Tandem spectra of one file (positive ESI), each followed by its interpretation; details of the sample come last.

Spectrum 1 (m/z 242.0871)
57.0345	13	C3H5O+ (loss of C4H11NO7)
61.0294	4	C2H5O2+ (loss of C5H11NO6)
73.0293	7	C3H5O2+ (loss of C4H11NO6)
85.0291	100	C4H5O2+ (loss of C3H11NO6)
87.0450	7	C4H7O2+ (loss of C3H9NO6)
97.0290	15	C5H5O2+ (loss of C2H11NO6)
101.0240	9	C4H5O3+ (loss of C3H11NO5)
115.0395	68	C5H7O3+ (loss of C2H9NO5)
127.0394	33	C6H7O3+ (loss of CH9NO5)
129.0185	50	C5H5O4+ (loss of C2H11NO4)
133.0499	7	C5H9O4+ (loss of C2H7NO4)
143.0341	38	C6H7O4+ (loss of CH9NO4)
145.0499	50	C6H9O4+ (loss of CH7NO4)
157.0136	34	C6H5O5+ (loss of CH11NO3)
161.0446	67	C6H9O5+ (loss of CH7NO3)
163.0606	4	C6H11O5+ (loss of CH5NO3)
171.0288	19	C7H7O5+ (loss of H9NO3)
189.0397	100	C7H9O6+ (loss of 2 H2O + NH3)
-> Likely formula C7H12O8 ([M+NH4]+, ion C7H16NO8+). (p = 0.99).

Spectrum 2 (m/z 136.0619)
56.9657	1
94.0405	2	C4H4N3+ (loss of CH2N2)
119.0356	6	C5H3N4+ (loss of NH3)
136.0620	100	C5H6N5+ precursor
-> The ion is C5H6N5+. (p = 1.00).

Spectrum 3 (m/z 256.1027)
57.0344	21	C3H5O+ (loss of C5H13NO7)
85.0292	79	C4H5O2+ (loss of C4H13NO6)
87.0446	14	C4H7O2+ (loss of C4H11NO6)
97.0291	16	C5H5O2+ (loss of C3H13NO6)
101.0239	26	C4H5O3+ (loss of C4H13NO5)
114.0553	20
115.0396	50	C5H7O3+ (loss of C3H11NO5)
124.0399	42
127.0393	25	C6H7O3+ (loss of C2H11NO5)
129.0184	41	C5H5O4+ (loss of C3H13NO4)
143.0340	33	C6H7O4+ (loss of C2H11NO4)
145.0497	45	C6H9O4+ (loss of C2H9NO4)
155.0816	54
157.0134	45	C6H5O5+ (loss of C2H13NO3)
161.0450	35	C6H9O5+ (loss of C2H9NO3)
171.0290	24	C7H7O5+ (loss of CH11NO3)
189.0396	100	C7H9O6+ (loss of CH9NO2)
203.0552	46	C8H11O6+ (loss of 2 H2O + NH3)
-> The ion is C8H18NO8+. (p = 1.00).

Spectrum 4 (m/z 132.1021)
69.0706	12	C5H9+ (loss of CH5NO2)
72.9926	6
86.0970	100	C5H12N+ (loss of CH2O2)
106.1018	6
122.0197	8
-> Likely formula C6H13NO2 ([M+H]+, ion C6H14NO2+). (p = 0.98).
Ranked candidates for C6H13NO2 [M+H]+: Leucine, CC(C)CC(N)C(=O)O (0.32); Isoleucine, CCC(C)C(N)C(=O)O (0.12); Norleucine, CCCCC(N)C(=O)O (0.08); none of these (0.48)

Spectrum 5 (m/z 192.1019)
59.9021	1
119.0500	2	C8H7O+ (loss of C3H7NO)
177.0788	19	C10H11NO2+•
192.1020	100	C11H14NO2+ precursor
-> The ion is C11H14NO2+. (p = 0.99).

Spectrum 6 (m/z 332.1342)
69.0343	4	C4H5O+
79.0549	2
85.0291	34	C4H5O2+
91.0550	3
95.0499	5
97.0291	9	C5H5O2+
107.0496	11	C7H7O+
109.0288	5	C6H5O2+
119.0494	2	C8H7O+
123.0444	29	C7H7O2+
127.0393	12	C6H7O3+
135.0443	100	C8H7O2+ (loss of C6H15NO6)
137.0600	38
145.0497	17	C6H9O4+ (loss of C8H13NO4)
153.0547	59	C8H9O3+ (loss of C6H13NO5)
-> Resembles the [M+NH4]+ spectrum of 3-[4-[(2S,3R,4S,5S,6R)-3,4,5-trihydroxy-6-(hydroxymethyl)oxan-2-yl]oxyphenyl]prop-2-enoic acid (O=C(O)C=Cc1ccc(OC2OC(CO)C(O)C(O)C2O)cc1, m/z 344.1340); the precursor differs by -C. Ion C14H22NO8+, neutral C14H18O8. The formula is firmer than the structure. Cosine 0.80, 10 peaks.

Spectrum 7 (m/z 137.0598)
65.0397	4	C5H5+ (loss of C3H4O2)
65.9499	3
72.0048	3
91.0548	100	C7H7+ (loss of CH2O2)
109.0656	4
119.0495	47	C8H7O+ (loss of H2O)
137.0598	60	C8H9O2+ precursor
-> The ion is C8H9O2+. (p = 1.00).

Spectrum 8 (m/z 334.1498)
69.0343	2
85.0291	16	C4H5O2+
97.0290	5
127.0394	4	C6H7O3+
137.0599	100	C8H9O2+ (loss of C6H15NO6)
145.0497	6	C6H9O4+ (loss of C8H15NO4)
155.0705	8	C8H11O3+ (loss of C6H13NO5)
180.0869	8	C6H14NO5+ (loss of C8H10O3)
263.0926	3	C14H15O5+ (loss of H9NO3)
-> Neutral formula C14H20O8 ([M+NH4]+); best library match 2-Hydroxy-4-(2-hydroxyethyl)phenyl-beta-D-glucopyranoside, SMILES OCCc1ccc(OC2OC(CO)C(O)C(O)C2O)c(O)c1. No standard was run, so an isomer is possible. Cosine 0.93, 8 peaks.

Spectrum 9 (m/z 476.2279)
52.9146	5
58.0660	61	C3H8N+
72.9350	2
72.9386	2
85.0292	2
107.0496	13	C7H7O+
121.0651	3	C8H9O+
137.0591	2
145.0642	2
147.0815	2
175.0757	4	C11H11O2+
209.0969	2
237.0915	2
239.1064	1
269.1168	10
271.1327	2	C17H19O3+
314.1753	6	C19H24NO3+ (loss of C6H10O5)
476.2279	100	C25H34NO8+ precursor
-> The ion is C25H34NO8+. (p = 0.99).
Ranked candidates for C25H34NO8 [M]+: COc1cc2c(cc1O)C(Cc1ccc(OC3OC(CO)C(O)C(O)C3O)cc1)[N+](C)(C)CC2 (0.30); none of these (0.70)

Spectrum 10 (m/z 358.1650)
58.0660	100	C3H8N+
72.0815	11	C4H10N+
74.0608	3
227.0699	2
287.0918	5	C16H15O5+ (loss of C4H9N)
358.1651	42	C20H24NO5+ precursor
-> The ion is C20H24NO5+. (p = 0.97).

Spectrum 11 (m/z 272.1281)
73.0583	2
82.0237	3
107.0496	93	C7H7O+ hydroxybenzyl
109.9853	3
123.0446	13	C7H7O2+ (loss of C9H11NO)
143.0496	6	C10H7O+ (loss of C6H11NO2)
145.0650	9	C10H9O+ (loss of C6H9NO2)
161.0599	30	C10H9O2+ (loss of C6H9NO)
209.7745	3
237.0916	6	C16H13O2+ (loss of H2O + NH3)
255.1018	52	C16H15O3+ (loss of NH3)
272.1282	100	C16H18NO3+ precursor
-> Higenamine, C16H17NO3, [M+H]+, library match (level 2). SMILES c1cc(O)ccc1CC1NCCc2cc(O)c(O)cc21. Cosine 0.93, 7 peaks.

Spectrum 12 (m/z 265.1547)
72.0815	14	C4H10N+ from *CCCCN
89.1080	14	C4H13N2+ from *NCCCCN
98.9757	8
110.9754	2
117.0335	3	C8H5O+ (loss of C6H16N2O2)
144.9807	4
145.0284	36	C9H5O2+ (loss of C5H16N2O)
149.0591	3
158.9968	3
170.9958	3
177.0547	100	C10H9O3+ feruloyl acylium
248.1285	7	C14H18NO3+ (loss of NH3)
265.1552	16	C14H21N2O3+ precursor
-> [M+H]+ of Feruloylputrescine (C14H20N2O3); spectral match. COc1cc(C=CC(=O)NCCCCN)ccc1O. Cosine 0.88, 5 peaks.

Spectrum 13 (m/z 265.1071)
97.0291	31	C5H5O2+ (loss of C9H12O3)
98.9760	23
133.0652	21	C9H9O+ (loss of C5H8O4)
144.9811	25
151.0756	76	C9H11O2+ (loss of C5H6O3)
157.0652	31	C11H9O+ (loss of C3H8O4)
158.9967	19
159.0807	55	C11H11O+ (loss of C3H6O4)
170.9971	24
175.0756	65	C11H11O2+ (loss of C3H6O3)
177.0546	59	C10H9O3+ (loss of C4H8O2)
185.0604	19	C12H9O2+ (loss of C2H8O3)
187.0754	100	C12H11O2+ (loss of C2H6O3)
199.0761	21	C13H11O2+ (loss of CH6O3)
217.0860	90	C13H13O3+ (loss of CH4O2)
229.0862	50	C14H13O3+ (loss of 2 H2O)
235.0967	70	C13H15O4+ (loss of CH2O)
247.0962	56	C14H15O4+ (loss of H2O)
-> The ion is C14H17O5+. (p = 0.99).

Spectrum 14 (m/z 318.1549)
61.0293	8	C2H5O2+
69.0343	11	C4H5O+
85.0291	98	C4H5O2+
91.0396	6	C3H7O3+
97.0290	24	C5H5O2+
99.0448	5	C5H7O2+
109.0288	9	C6H5O2+
121.0651	100	C8H9O+ (loss of C6H15NO6)
127.0392	27	C6H7O3+ (loss of C8H17NO4)
145.0497	40	C6H9O4+ (loss of C8H15NO3)
159.0806	5	C11H11O+ (loss of C3H13NO6)
163.0599	7	C6H11O5+ (loss of C8H13NO2)
180.0869	6
187.0755	30	C12H11O2+ (loss of C2H13NO5)
205.0861	20	C12H13O3+ (loss of C2H11NO4)
229.0863	12	C14H13O3+ (loss of H11NO4)
247.0963	11	C14H15O4+ (loss of H9NO3)
265.1071	9
-> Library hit: Salidroside; C14H20O7; [M+NH4]+; OCC1OC(OCCc2ccc(O)cc2)C(O)C(O)C1O. Could also be 2-[4-(2-hydroxyethyl)phenoxy]-6-(hydroxymethyl)oxane-3,4,5-triol (OCCc1ccc(OC2OC(CO)C(O)C(O)C2O)cc1).

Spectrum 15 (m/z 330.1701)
58.0661	47	C3H8N+
123.0444	12	C7H7O2+
137.0600	4	C8H9O2+ (loss of C11H15NO2)
143.0493	5	C10H7O+ (loss of C9H17NO3)
151.0753	1
161.0598	1
163.0756	1
175.0756	7	C11H11O2+ (loss of C8H13NO2)
192.1019	1
225.0908	1
253.0857	2
285.1122	7	C17H17O4+ (loss of C2H7N)
287.1279	3	C17H19O4+ (loss of C2H5N)
330.1701	100	C19H24NO4+ precursor
-> The ion is C19H24NO4+. (p = 1.00).

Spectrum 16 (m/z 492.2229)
137.0599	21	C8H9O2+
143.0493	11	C10H7O+
151.0757	4	C9H11O2+
175.0755	16	C11H11O2+
192.1019	100	C11H14NO2+
267.1013	3
299.1278	10	C18H19O4+ (loss of C7H15NO5)
330.1701	21	C19H24NO4+ (loss of C6H10O5)
354.1547	22	C17H24NO7+ (loss of C8H10O2)
492.2233	66	C25H34NO9+ precursor
-> The ion is C25H34NO9+. Class: Isoquinolines and derivatives. (p = 1.00).

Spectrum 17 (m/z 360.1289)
69.0343	25	C4H5O+
71.0499	6	C4H7O+
73.0171	7
85.0290	100	C4H5O2+
97.0288	31	C5H5O2+
127.0394	61	C6H7O3+
131.0495	49	C9H7O+
135.0445	29	C8H7O2+
139.0387	50	C7H7O3+
145.0495	57	C6H9O4+
163.0392	12	C9H7O3+ (loss of C6H15NO6)
163.0604	9	C6H11O5+ (loss of C9H11NO4)
163.0753	16	C10H11O2+ (loss of C5H11NO7)
166.8492	5
180.0863	20	C6H14NO5+ (loss of C9H8O4)
181.0493	99	C9H9O4+ (loss of C6H13NO5)
360.1300	16	C15H22NO9+ precursor
-> Likely formula C15H18O9 ([M+NH4]+, ion C15H22NO9+). (p = 0.94).

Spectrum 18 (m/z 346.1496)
61.0292	10	C2H5O2+
69.0344	11	C4H5O+
85.0291	100	C4H5O2+
91.0395	6	C3H7O3+
97.0290	30	C5H5O2+
107.0497	73	C7H7O+
109.0290	7	C6H5O2+
127.0394	24	C6H7O3+
145.0498	38	C6H9O4+
149.0600	35	C9H9O2+ (loss of C6H15NO6)
167.0705	19	C9H11O3+ (loss of C6H13NO5)
180.0869	36	C6H14NO5+ (loss of C9H10O3)
184.0969	11	C9H14NO3+ (loss of C6H10O5)
215.0704	17	C13H11O3+ (loss of C2H13NO5)
233.0815	17	C13H13O4+ (loss of C2H11NO4)
257.0809	7	C15H13O4+ (loss of H11NO4)
275.0915	7	C15H15O5+ (loss of H9NO3)
346.1497	21	C15H24NO8+ precursor
-> The ion is C15H24NO8+. (p = 1.00).

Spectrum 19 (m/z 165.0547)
91.0548	5	C7H7+ (loss of C2H2O3)
119.0495	23	C8H7O+ (loss of CH2O2)
147.0442	100	C9H7O2+ (loss of H2O)
-> The ion is C9H9O3+. (p = 1.00).

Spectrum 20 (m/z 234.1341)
72.0450	15	C3H6NO+ (loss of C7H14O4)
81.0703	11	C6H9+ (loss of C4H11NO5)
88.0222	12
90.0557	100	C3H8NO2+ (loss of C7H12O3)
98.0243	11	C4H4NO2+ (loss of C6H16O3)
99.0810	10	C6H11O+ (loss of C4H9NO4)
109.0654	14	C7H9O+ (loss of C3H11NO4)
116.0344	18	C4H6NO3+ (loss of C6H14O2)
136.0623	21
138.0915	32	C8H12NO+ (loss of C2H8O4)
156.1021	8	C8H14NO2+ (loss of C2H6O3)
198.1133	47	C10H16NO3+ (loss of 2 H2O)
216.1230	35	C10H18NO4+ (loss of H2O)
234.1344	69	C10H20NO5+ precursor
-> Likely formula C10H19NO5 ([M+H]+, ion C10H20NO5+). (p = 0.99).
Ranked candidates for C10H19NO5 [M+H]+: CC(O)C(C)(C)C(O)C(=O)NCCC(=O)O (0.20); CCC(C)(CO)C(O)C(=O)NCCC(=O)O (in silico) (0.10); CC(C)(CCO)C(O)C(=O)NCCC(=O)O (0.03); none of these (0.67)

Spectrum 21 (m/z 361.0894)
119.0495	2	C8H7O+ from *C=Cc1ccc(O)cc1
147.0443	32	C9H7O2+ coumaroyl acylium
169.0262	13	C9H6NaO2+ (loss of C7H12O6)
175.8009	2
179.0316	2	C7H8NaO4+ (loss of C9H10O4)
197.0425	8	C7H10NaO5+ (loss of C9H8O3)
215.0527	19	C7H12NaO6+ (loss of C9H6O2)
256.2495	1
271.8976	1
343.0794	6	C16H16NaO7+ (loss of H2O)
361.0897	100	C16H18NaO8+ precursor
-> Level 2: 1,3,4-trihydroxy-5-[(E)-3-(4-hydroxyphenyl)prop-2-enoyl]oxycyclohexane-1-carboxylic acid | C16H18O8 | [M+Na]+ | O=C(C=Cc1ccc(O)cc1)OC1CC(O)(C(=O)O)CC(O)C1O. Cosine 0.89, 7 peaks.

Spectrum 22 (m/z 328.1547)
58.0660	19	C3H8N+
133.0287	3	C8H5O2+ (loss of C11H17NO2)
179.0347	2	C9H7O4+ (loss of C10H15N)
192.1020	5	C11H14NO2+ (loss of C8H8O2)
205.0649	3
223.0759	4	C15H11O2+ (loss of C4H11NO2)
233.0600	4	C16H9O2+ (loss of C3H13NO2)
237.0907	4	C16H13O2+ (loss of C3H9NO2)
239.0696	3
243.1018	3	C15H15O3+ (loss of C4H7NO)
251.0703	29	C16H11O3+ (loss of C3H11NO)
265.0859	6	C17H13O3+ (loss of C2H9NO)
270.0882	2
271.0966	4	C16H15O4+ (loss of C3H7N)
282.0890	3
283.0660	2
283.0966	29	C17H15O4+ (loss of C2H7N)
328.1543	100	C19H22NO4+ precursor
-> The ion is C19H22NO4+. (p = 1.00).

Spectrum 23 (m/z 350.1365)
250.9257	3
319.0952	3	C18H16NaO4+ (loss of CH5N)
350.1370	100	C19H21NNaO4+ precursor
-> The ion is C19H21NNaO4+. Another ion of the same compound would help confirm this. (p = 0.98).

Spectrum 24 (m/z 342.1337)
59.8950	5
81.0943	4
114.8773	4
138.1734	4
201.0940	4
203.9668	3
225.7487	4
227.0709	4	C14H11O3+ (loss of C5H9NO2)
239.0710	6	C15H11O3+ (loss of C4H9NO2)
267.0659	34	C16H11O4+ (loss of C3H9NO)
279.0658	4	C17H11O4+ (loss of C2H9NO)
296.0663	4
297.7021	4
299.0923	36	C17H15O5+ (loss of C2H5N)
311.0917	43	C18H15O5+ (loss of CH5N)
342.1343	100	C19H20NO5+ precursor
-> The ion is C19H20NO5+. (p = 1.00).

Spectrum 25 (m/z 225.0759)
53.0710	4
91.0547	14	C7H7+ benzyl/tropylium
119.0494	36	C8H7O+ (loss of C3H6O4)
147.0444	30	C9H7O2+ coumaroyl acylium
175.0391	85	C10H7O3+ (loss of CH6O2)
187.8290	5
192.0417	21	C10H8O4+•
207.0649	100	C11H11O4+ (loss of H2O)
208.0607	5
-> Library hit: Sinapic acid; C11H12O5; [M+H]+; O(C)c1cc(C=CC(=O)O)cc(OC)c1O. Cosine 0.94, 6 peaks.

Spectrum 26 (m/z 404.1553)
85.0289	13	C4H5O2+
96.0151	3
119.0495	6	C8H7O+
147.0443	14	C9H7O2+
175.0393	38	C10H7O3+
177.0549	4	C10H9O3+
180.0868	9	C6H14NO5+
192.0419	5
207.0654	100	C11H11O4+ (loss of C6H15NO6)
225.0757	75	C11H13O5+ (loss of C6H13NO5)
270.6992	3
-> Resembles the [M+NH4]+ spectrum of 5-Benzofuranpropanoic acid, 4-(beta-D-glucopyranosyloxy)-6-methoxy- (COc1cc2occc2c(OC2OC(CO)C(O)C(O)C2O)c1CCC(=O)O, m/z 416.1551); the precursor differs by -C. Formula C17H22O10, [M+NH4]+. Treat the relationship as a lead only. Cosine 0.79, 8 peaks.

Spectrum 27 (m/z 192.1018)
62.9222	1
74.8942	1
119.0494	2	C8H7O+ (loss of C3H7NO)
172.8226	1
177.0787	23	C10H11NO2+•
192.1021	100	C11H14NO2+ precursor
-> The ion is C11H14NO2+. Possibly formed in the source. (p = 0.98).

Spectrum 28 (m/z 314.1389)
151.0755	4	C9H11O2+ (loss of C9H9NO2)
152.0707	1	C8H10NO2+ (loss of C10H10O2)
165.0913	1	C10H13O2+ (loss of C8H7NO2)
284.0918	1	C16H14NO4+ (loss of C2H6)
285.0992	1
296.1287	1
298.1078	16	C17H16NO4+ (loss of CH4)
299.1156	21	C17H17NO4+•
314.1390	100	C18H20NO4+ precursor
-> Likely formula C18H19NO4 ([M+H]+, ion C18H20NO4+). (p = 0.73).

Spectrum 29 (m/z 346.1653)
190.0865	5	C11H12NO2+ (loss of C8H12O3)
284.1283	4
312.1233	6	C18H18NO4+ (loss of CH6O)
313.1306	12
328.1548	100	C19H22NO4+ (loss of H2O)
346.1646	15	C19H24NO5+ precursor
-> Likely formula C19H23NO5 ([M+H]+, ion C19H24NO5+). (p = 0.89).
Ranked candidates for C19H23NO5 [M+H]+: COc1ccc(C(O)C2c3cc(O)c(OC)cc3CCN2C)cc1O (in silico) (0.11); none of these (0.89)
